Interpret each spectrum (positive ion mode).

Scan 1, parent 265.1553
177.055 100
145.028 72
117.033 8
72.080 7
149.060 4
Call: Feruloylputrescine, COc1cc(C=CC(=O)NCCCCN)ccc1O; C14H20N2O3, [M+H]+. No standard was run. Class: Cinnamic acids and derivatives. Confidence 0.95.
Peak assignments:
m/z 177.055 C10H9O3+ feruloyl acylium
m/z 149.060 C9H9O2+ (*C=Cc1ccc(O)c(OC)c1)
m/z 145.028 C9H5O2+
m/z 117.033 C8H5O+
m/z 72.080 C4H10N+ (*CCCCN)
Possible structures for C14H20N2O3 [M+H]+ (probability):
Feruloylputrescine, COc1cc(C=CC(=O)NCCCCN)ccc1O, p=95%
something else, p=5%

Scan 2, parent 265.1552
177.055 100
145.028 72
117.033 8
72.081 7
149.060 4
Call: Feruloylputrescine, COc1cc(C=CC(=O)NCCCCN)ccc1O; C14H20N2O3, [M+H]+. No standard was run. Confidence 0.95.
Peak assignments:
m/z 177.055 C10H9O3+ feruloyl acylium
m/z 149.060 C9H9O2+ (*C=Cc1ccc(O)c(OC)c1)
m/z 145.028 C9H5O2+
m/z 117.033 C8H5O+
m/z 72.081 C4H10N+ (*CCCCN)
Possible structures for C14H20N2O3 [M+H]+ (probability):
Feruloylputrescine, COc1cc(C=CC(=O)NCCCCN)ccc1O, p=95%
something else, p=5%

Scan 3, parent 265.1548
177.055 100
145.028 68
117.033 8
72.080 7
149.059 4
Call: Feruloylputrescine, COc1cc(C=CC(=O)NCCCCN)ccc1O; C14H20N2O3, [M+H]+. No standard was run. Confidence 0.95.
Peak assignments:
m/z 177.055 C10H9O3+ feruloyl acylium
m/z 145.028 C9H5O2+
m/z 117.033 C8H5O+
m/z 72.080 C4H10N+ (*CCCCN)
Possible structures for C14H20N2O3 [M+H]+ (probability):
Feruloylputrescine, COc1cc(C=CC(=O)NCCCCN)ccc1O, p=95%
something else, p=5%

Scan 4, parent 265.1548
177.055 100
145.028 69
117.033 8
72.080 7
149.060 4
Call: C14H20N2O3, seen as [M+H]+. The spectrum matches Feruloylputrescine, COc1cc(C=CC(=O)NCCCCN)ccc1O (MSI level 2). Stereochemistry is not determined. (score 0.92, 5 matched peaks).
Peak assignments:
m/z 177.055 C10H9O3+ feruloyl acylium
m/z 145.028 C9H5O2+
m/z 117.033 C8H5O+
m/z 72.080 C4H10N+ (*CCCCN)

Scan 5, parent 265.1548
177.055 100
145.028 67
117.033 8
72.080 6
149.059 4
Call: C14H20N2O3, seen as [M+H]+. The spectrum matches Feruloylputrescine, N(CCCCN)C(=O)C=Cc1ccc(O)c(OC)c1 (MSI level 2). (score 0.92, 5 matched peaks).
Peak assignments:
m/z 177.055 C10H9O3+ feruloyl acylium
m/z 145.028 C9H5O2+
m/z 117.033 C8H5O+
m/z 72.080 C4H10N+ (*CCCCN)

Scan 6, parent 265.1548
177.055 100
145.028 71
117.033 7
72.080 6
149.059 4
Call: Level 2: Feruloylputrescine | C14H20N2O3 | [M+H]+ | COc1cc(C=CC(=O)NCCCCN)ccc1O. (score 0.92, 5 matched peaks).
Peak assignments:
m/z 177.055 C10H9O3+ feruloyl acylium
m/z 145.028 C9H5O2+
m/z 117.033 C8H5O+
m/z 72.080 C4H10N+ (*CCCCN)

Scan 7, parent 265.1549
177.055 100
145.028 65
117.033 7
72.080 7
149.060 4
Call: Feruloylputrescine, COc1cc(C=CC(=O)NCCCCN)ccc1O; C14H20N2O3, [M+H]+. No standard was run. Class: Cinnamic acids and derivatives. Confidence 0.95.
Peak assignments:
m/z 177.055 C10H9O3+ feruloyl acylium
m/z 145.028 C9H5O2+
m/z 117.033 C8H5O+
m/z 72.080 C4H10N+ (*CCCCN)
Possible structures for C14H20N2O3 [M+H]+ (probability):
Feruloylputrescine, COc1cc(C=CC(=O)NCCCCN)ccc1O, p=95%
something else, p=5%

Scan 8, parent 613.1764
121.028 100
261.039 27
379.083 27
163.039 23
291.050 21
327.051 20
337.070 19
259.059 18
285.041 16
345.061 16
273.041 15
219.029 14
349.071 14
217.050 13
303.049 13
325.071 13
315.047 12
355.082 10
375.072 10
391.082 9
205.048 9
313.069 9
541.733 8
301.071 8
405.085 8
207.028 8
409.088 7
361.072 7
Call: Ion C27H33O16+, likely [M+H]+ of C27H32O16; structure open. Confidence 0.95.
Peak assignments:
m/z 355.082 C19H15O7+
m/z 337.070 C19H13O6+
m/z 325.071 C18H13O6+
m/z 313.069 C17H13O6+
m/z 303.049 C15H11O7+
m/z 301.071 C16H13O6+
m/z 291.050 C14H11O7+
m/z 261.039 C13H9O6+
m/z 259.059 C14H11O5+
m/z 217.050 C12H9O4+
m/z 207.028 C10H7O5+
m/z 205.048 C11H9O4+
m/z 163.039 C9H7O3+
m/z 121.028 C7H5O2+
Possible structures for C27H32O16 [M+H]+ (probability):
O=C(CC(=O)c1c(O)c(C2OC(CO)C(O)C(O)C2O)c(O)c(C2OC(CO)C(O)C(O)C2O)c1O)c1ccc(O)cc1, p=48%
O=C1CC(O)(c2ccc(O)cc2)Oc2c1c(O)c(C1OC(CO)C(O)C(O)C1O)c(O)c2C1OC(CO)C(O)C(O)C1O, p=11%
something else, p=41%

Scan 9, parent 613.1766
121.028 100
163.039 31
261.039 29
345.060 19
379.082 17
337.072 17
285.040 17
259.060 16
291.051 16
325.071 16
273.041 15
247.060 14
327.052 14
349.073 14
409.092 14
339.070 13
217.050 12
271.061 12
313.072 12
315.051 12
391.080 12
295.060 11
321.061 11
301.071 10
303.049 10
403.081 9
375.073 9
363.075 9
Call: Ion C27H33O16+, likely [M+H]+ of C27H32O16; structure open. Confidence 0.97.
Peak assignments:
m/z 363.075 C10H19O14+
m/z 345.060 C17H13O8+
m/z 339.070 C15H15O9+
m/z 303.049 C15H11O7+
m/z 301.071 C16H13O6+
m/z 295.060 C17H11O5+
m/z 285.040 C15H9O6+
m/z 261.039 C13H9O6+
m/z 259.060 C14H11O5+
m/z 247.060 C13H11O5+
m/z 217.050 C12H9O4+
m/z 163.039 C9H7O3+
m/z 121.028 C7H5O2+
Possible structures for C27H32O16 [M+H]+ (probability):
O=C(CC(=O)c1c(O)c(C2OC(CO)C(O)C(O)C2O)c(O)c(C2OC(CO)C(O)C(O)C2O)c1O)c1ccc(O)cc1, p=48%
O=C1CC(O)(c2ccc(O)cc2)Oc2c1c(O)c(C1OC(CO)C(O)C(O)C1O)c(O)c2C1OC(CO)C(O)C(O)C1O, p=11%
something else, p=41%

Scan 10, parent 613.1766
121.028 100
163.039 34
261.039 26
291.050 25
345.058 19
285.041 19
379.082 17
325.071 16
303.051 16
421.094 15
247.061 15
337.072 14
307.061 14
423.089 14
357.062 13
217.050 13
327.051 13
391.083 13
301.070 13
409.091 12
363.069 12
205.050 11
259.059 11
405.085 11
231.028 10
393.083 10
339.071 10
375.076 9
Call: Ion C27H33O16+, likely [M+H]+ of C27H32O16; structure open. Confidence 0.95.
Peak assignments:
m/z 375.076 C11H19O14+
m/z 363.069 C17H15O9+
m/z 339.071 C15H15O9+
m/z 325.071 C18H13O6+
m/z 301.070 C16H13O6+
m/z 291.050 C14H11O7+
m/z 261.039 C13H9O6+
m/z 259.059 C14H11O5+
m/z 231.028 C12H7O5+
m/z 205.050 C11H9O4+
m/z 163.039 C9H7O3+
m/z 121.028 C7H5O2+
Possible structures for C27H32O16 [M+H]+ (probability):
O=C(CC(=O)c1c(O)c(C2OC(CO)C(O)C(O)C2O)c(O)c(C2OC(CO)C(O)C(O)C2O)c1O)c1ccc(O)cc1, p=48%
O=C1CC(O)(c2ccc(O)cc2)Oc2c1c(O)c(C1OC(CO)C(O)C(O)C1O)c(O)c2C1OC(CO)C(O)C(O)C1O, p=11%
something else, p=41%

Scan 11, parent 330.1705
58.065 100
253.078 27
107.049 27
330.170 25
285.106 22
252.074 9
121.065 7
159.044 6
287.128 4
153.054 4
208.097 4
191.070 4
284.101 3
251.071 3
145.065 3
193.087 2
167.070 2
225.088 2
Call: Ion C19H24NO4+, likely [M]+ of C19H24NO4; structure open. Confidence 0.94.
Peak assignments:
m/z 330.170 precursor
m/z 287.128 C17H19O4+
m/z 159.044 C10H7O2+
m/z 121.065 C8H9O+
m/z 107.049 C7H7O+
m/z 58.065 C3H8N+
Possible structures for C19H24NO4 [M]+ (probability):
COc1c(O)cc2c(c1O)C(Cc1ccc(O)cc1)[N+](C)(C)CC2 (in silico), p=7%
COc1c(O)cc2c(c1O)CC[N+](C)(C)C2Cc1ccc(O)cc1 (in silico), p=5%
COc1cc2c(c(O)c1O)C(Cc1ccc(O)cc1)[N+](C)(C)CC2 (in silico), p=4%
something else, p=84%

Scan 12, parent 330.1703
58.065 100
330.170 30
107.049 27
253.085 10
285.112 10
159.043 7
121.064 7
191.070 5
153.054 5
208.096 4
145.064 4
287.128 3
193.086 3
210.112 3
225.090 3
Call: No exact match. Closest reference: Lotusine, COc1cc2c(cc1O)CC[N+](C)(C)C2Cc1ccc(O)cc1 ([M]+ 314.1751), shifted by +15.9949 (+O). (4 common, 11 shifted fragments) That gives C19H24NO4+. Most simply an extra oxygen (hydroxylated or oxidized form), position undetermined. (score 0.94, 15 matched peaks).
Peak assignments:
m/z 330.170 precursor
m/z 287.128 C17H19O4+
m/z 285.112 C17H17O4+
m/z 253.085 C16H13O3+
m/z 225.090 C15H13O2+
m/z 208.096 C11H14NO3+
m/z 193.086 C11H13O3+
m/z 191.070 C11H11O3+
m/z 159.043 C10H7O2+
m/z 153.054 C8H9O3+
m/z 145.064 C10H9O+
m/z 121.064 C8H9O+
m/z 107.049 C7H7O+
m/z 58.065 C3H8N+

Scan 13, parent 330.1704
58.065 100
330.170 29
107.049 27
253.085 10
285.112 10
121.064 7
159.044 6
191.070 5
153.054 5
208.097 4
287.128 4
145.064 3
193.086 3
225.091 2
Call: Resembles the [M]+ spectrum of Lotusine (COc1cc2c(cc1O)CC[N+](C)(C)C2Cc1ccc(O)cc1, m/z 314.1751); the precursor differs by +O. (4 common, 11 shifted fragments) Ion formula C19H24NO4+. Suggests an extra oxygen (hydroxylated or oxidized form).
Peak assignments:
m/z 330.170 precursor
m/z 287.128 C17H19O4+
m/z 285.112 C17H17O4+
m/z 253.085 C16H13O3+
m/z 225.091 C15H13O2+
m/z 208.097 C11H14NO3+
m/z 193.086 C11H13O3+
m/z 191.070 C11H11O3+
m/z 159.044 C10H7O2+
m/z 153.054 C8H9O3+
m/z 145.064 C10H9O+
m/z 121.064 C8H9O+
m/z 107.049 C7H7O+
m/z 58.065 C3H8N+

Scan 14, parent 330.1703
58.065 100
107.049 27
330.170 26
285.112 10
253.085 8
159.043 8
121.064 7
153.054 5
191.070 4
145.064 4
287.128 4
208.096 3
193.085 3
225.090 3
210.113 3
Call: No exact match. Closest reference: Lotusine, COc1cc2c(cc1O)CC[N+](C)(C)C2Cc1ccc(O)cc1 ([M]+ 314.1751), shifted by +15.9949 (+O). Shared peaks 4, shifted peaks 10. That gives C19H24NO4+. Suggests an extra oxygen (hydroxylated or oxidized form). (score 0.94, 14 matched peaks).
Peak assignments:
m/z 330.170 precursor
m/z 287.128 C17H19O4+
m/z 285.112 C17H17O4+
m/z 253.085 C16H13O3+
m/z 225.090 C15H13O2+
m/z 208.096 C11H14NO3+
m/z 193.085 C11H13O3+
m/z 191.070 C11H11O3+
m/z 159.043 C10H7O2+
m/z 153.054 C8H9O3+
m/z 145.064 C10H9O+
m/z 121.064 C8H9O+
m/z 107.049 C7H7O+
m/z 58.065 C3H8N+

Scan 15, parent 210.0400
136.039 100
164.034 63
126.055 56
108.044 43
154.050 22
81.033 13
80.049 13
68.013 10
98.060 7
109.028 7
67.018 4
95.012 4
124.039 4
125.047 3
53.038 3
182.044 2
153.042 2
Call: Ion C9H8NO5+, likely [M+H]+ of C9H7NO5; structure open. Confidence 0.75.
Peak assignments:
m/z 164.034 C8H6NO3+
m/z 154.050 C7H8NO3+
m/z 136.039 C7H6NO2+
m/z 126.055 C6H8NO2+
m/z 124.039 C6H6NO2+
m/z 109.028 C6H5O2+
m/z 108.044 C6H6NO+
m/z 95.012 C5H3O2+
m/z 81.033 C5H5O+
m/z 80.049 C5H6N+
m/z 68.013 C3H2NO+
m/z 67.018 C4H3O+

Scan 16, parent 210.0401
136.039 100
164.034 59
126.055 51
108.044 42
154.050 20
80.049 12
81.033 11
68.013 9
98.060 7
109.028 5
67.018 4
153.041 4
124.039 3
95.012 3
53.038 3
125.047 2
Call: Ion C9H8NO5+, likely [M+H]+ of C9H7NO5; structure open. Confidence 0.75.
Peak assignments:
m/z 164.034 C8H6NO3+
m/z 154.050 C7H8NO3+
m/z 136.039 C7H6NO2+
m/z 126.055 C6H8NO2+
m/z 109.028 C6H5O2+
m/z 108.044 C6H6NO+
m/z 81.033 C5H5O+
m/z 80.049 C5H6N+
m/z 68.013 C3H2NO+
m/z 67.018 C4H3O+

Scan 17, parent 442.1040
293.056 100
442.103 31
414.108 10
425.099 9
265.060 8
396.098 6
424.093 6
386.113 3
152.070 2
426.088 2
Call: Tentative composition C24H16N3O6+. Confidence 0.88.
Peak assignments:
m/z 442.103 precursor
m/z 424.093 C24H14N3O5+
m/z 414.108 C23H16N3O5+
m/z 396.098 C23H14N3O4+
m/z 293.056 C16H9N2O4+
m/z 265.060 C15H9N2O3+

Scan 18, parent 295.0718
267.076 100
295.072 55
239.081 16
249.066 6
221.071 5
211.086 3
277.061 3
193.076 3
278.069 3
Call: Ion C16H11N2O4+, likely [M+H]+ of C16H10N2O4; structure open. Confidence 0.72.
Peak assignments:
m/z 295.072 precursor
m/z 267.076 C15H11N2O3+
m/z 249.066 C15H9N2O2+
m/z 239.081 C14H11N2O2+
m/z 221.071 C14H9N2O+
Possible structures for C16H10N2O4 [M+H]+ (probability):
3-(5,6-dihydroxy-1H-indol-3-yl)-1H-indole-5,6-dione, O=C1C=c2[nH]cc(-c3c[nH]c4cc(O)c(O)cc34)c2=CC1=O, p=13%
4-(5,6-dihydroxy-1H-indol-2-yl)-1H-indole-5,6-dione, O=C1C=c2[nH]ccc2=C(c2cc3cc(O)c(O)cc3[nH]2)C1=O, p=13%
2-(5,6-dihydroxy-1H-indol-2-yl)-1H-indole-5,6-dione, O=C1C=c2cc(-c3cc4cc(O)c(O)cc4[nH]3)[nH]c2=CC1=O, p=12%
2-(5,6-dihydroxy-1H-indol-7-yl)-1H-indole-5,6-dione, O=C1C=c2cc(-c3c(O)c(O)cc4cc[nH]c34)[nH]c2=CC1=O, p=8%
2-(3,5-dihydroxy-1H-indol-2-yl)-5-hydroxyindol-3-one, O=C1C(c2[nH]c3ccc(O)cc3c2O)=Nc2ccc(O)cc21, p=6%
something else, p=48%

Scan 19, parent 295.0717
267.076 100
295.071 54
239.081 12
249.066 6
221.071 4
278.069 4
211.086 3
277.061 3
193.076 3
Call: Ion C16H11N2O4+, likely [M+H]+ of C16H10N2O4; structure open. Confidence 0.72.
Peak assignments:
m/z 295.071 precursor
m/z 267.076 C15H11N2O3+
m/z 249.066 C15H9N2O2+
m/z 239.081 C14H11N2O2+
m/z 221.071 C14H9N2O+
Possible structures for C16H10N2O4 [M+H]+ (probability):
3-(5,6-dihydroxy-1H-indol-3-yl)-1H-indole-5,6-dione, O=C1C=c2[nH]cc(-c3c[nH]c4cc(O)c(O)cc34)c2=CC1=O, p=13%
4-(5,6-dihydroxy-1H-indol-2-yl)-1H-indole-5,6-dione, O=C1C=c2[nH]ccc2=C(c2cc3cc(O)c(O)cc3[nH]2)C1=O, p=13%
2-(5,6-dihydroxy-1H-indol-2-yl)-1H-indole-5,6-dione, O=C1C=c2cc(-c3cc4cc(O)c(O)cc4[nH]3)[nH]c2=CC1=O, p=12%
2-(5,6-dihydroxy-1H-indol-7-yl)-1H-indole-5,6-dione, O=C1C=c2cc(-c3c(O)c(O)cc4cc[nH]c34)[nH]c2=CC1=O, p=8%
2-(3,5-dihydroxy-1H-indol-2-yl)-5-hydroxyindol-3-one, O=C1C(c2[nH]c3ccc(O)cc3c2O)=Nc2ccc(O)cc21, p=6%
something else, p=48%

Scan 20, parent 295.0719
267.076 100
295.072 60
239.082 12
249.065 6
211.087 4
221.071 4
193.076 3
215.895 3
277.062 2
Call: Ion C16H11N2O4+, likely [M+H]+ of C16H10N2O4; structure open. Confidence 0.72.
Peak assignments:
m/z 295.072 precursor
m/z 267.076 C15H11N2O3+
m/z 249.065 C15H9N2O2+
m/z 239.082 C14H11N2O2+
m/z 221.071 C14H9N2O+
m/z 211.087 C13H11N2O+
Possible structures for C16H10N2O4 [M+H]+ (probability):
3-(5,6-dihydroxy-1H-indol-3-yl)-1H-indole-5,6-dione, O=C1C=c2[nH]cc(-c3c[nH]c4cc(O)c(O)cc34)c2=CC1=O, p=13%
4-(5,6-dihydroxy-1H-indol-2-yl)-1H-indole-5,6-dione, O=C1C=c2[nH]ccc2=C(c2cc3cc(O)c(O)cc3[nH]2)C1=O, p=13%
2-(5,6-dihydroxy-1H-indol-2-yl)-1H-indole-5,6-dione, O=C1C=c2cc(-c3cc4cc(O)c(O)cc4[nH]3)[nH]c2=CC1=O, p=12%
2-(5,6-dihydroxy-1H-indol-7-yl)-1H-indole-5,6-dione, O=C1C=c2cc(-c3c(O)c(O)cc4cc[nH]c34)[nH]c2=CC1=O, p=8%
2-(3,5-dihydroxy-1H-indol-2-yl)-5-hydroxyindol-3-one, O=C1C(c2[nH]c3ccc(O)cc3c2O)=Nc2ccc(O)cc21, p=6%
something else, p=48%
